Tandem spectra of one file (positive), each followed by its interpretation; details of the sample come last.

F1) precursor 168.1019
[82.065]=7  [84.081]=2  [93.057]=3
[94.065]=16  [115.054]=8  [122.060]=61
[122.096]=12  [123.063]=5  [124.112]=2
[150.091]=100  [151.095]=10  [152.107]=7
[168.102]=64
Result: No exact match. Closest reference: 2-(Pyridin-2-yl)ethanol, OCCc1ccccn1 ([M+H]+ 124.0757), shifted by +44.0262 (+C2H4O). 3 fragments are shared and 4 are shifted. That gives C9H13NO2 ([M+H]+). The formula is firmer than the structure. Elutes at 213 s.
Peaks: 122.060 C7H8NO+ loss of C2H6O; 150.091 C9H12NO+ loss of H2O; 168.102 C9H14NO2+ (precursor)

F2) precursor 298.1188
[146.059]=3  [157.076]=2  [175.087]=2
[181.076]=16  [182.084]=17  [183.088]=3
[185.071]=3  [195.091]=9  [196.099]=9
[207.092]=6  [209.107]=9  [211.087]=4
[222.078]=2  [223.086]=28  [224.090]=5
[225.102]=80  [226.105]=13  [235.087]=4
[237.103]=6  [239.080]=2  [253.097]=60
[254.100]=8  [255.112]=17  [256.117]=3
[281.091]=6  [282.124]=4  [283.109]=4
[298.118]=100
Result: C16H16N3O3+; most likely C16H15N3O3 as [M+H]+. No structure assigned. Elutes at 218 s.
Peaks: 181.076 C12H9N2+; 182.084 C12H10N2+•; 185.071 C11H9N2O+; 195.091 C13H11N2+; 196.099 C13H12N2+•; 207.092 C14H11N2+ loss of C2H5NO3; 209.107 C14H13N2+ loss of C2H3NO3; 211.087 C13H11N2O+ loss of C3H5NO2; 223.086 C14H11N2O+ loss of C2H5NO2; 225.102 C14H13N2O+ loss of C2H3NO2; 235.087 C15H11N2O+ loss of CH5NO2; 237.103 C15H13N2O+ loss of CH3NO2; 253.097 C15H13N2O2+ loss of CH3NO; 255.112 C15H15N2O2+ loss of HNCO; 281.091 C16H13N2O3+ loss of NH3; 298.118 C16H16N3O3+ (precursor)

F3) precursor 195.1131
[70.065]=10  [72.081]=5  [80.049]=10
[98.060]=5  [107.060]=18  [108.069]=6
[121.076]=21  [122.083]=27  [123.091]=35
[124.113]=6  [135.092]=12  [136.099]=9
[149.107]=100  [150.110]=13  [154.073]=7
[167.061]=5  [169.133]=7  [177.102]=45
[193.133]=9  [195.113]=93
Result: C10H15N2O2+; most likely C10H14N2O2 as [M+H]+. No structure assigned. Elutes at 222 s.
Peaks: 70.065 C4H8N+; 72.081 C4H10N+; 80.049 C5H6N+; 98.060 C5H8NO+ loss of C5H7NO; 107.060 C6H7N2+ loss of C4H8O2; 121.076 C7H9N2+ loss of C3H6O2; 122.083 C7H10N2+•; 123.091 C7H11N2+ loss of C3H4O2; 124.113 C8H14N+ loss of C2HNO2; 135.092 C8H11N2+ loss of C2H4O2; 149.107 C9H13N2+ loss of CH2O2; 177.102 C10H13N2O+ loss of H2O; 195.113 C10H15N2O2+ (precursor)

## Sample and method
Sample origin: Burkholderia
MS platform: impact
Preparation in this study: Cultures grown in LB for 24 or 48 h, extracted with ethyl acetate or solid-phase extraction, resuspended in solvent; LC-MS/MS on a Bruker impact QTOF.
Sample metadata: medium: LB; extract: ethyl acetate; time: 48 h; strain: Burkholderia cenocepacia K56-2
Dataset: Burkholderia trimethoprim LB
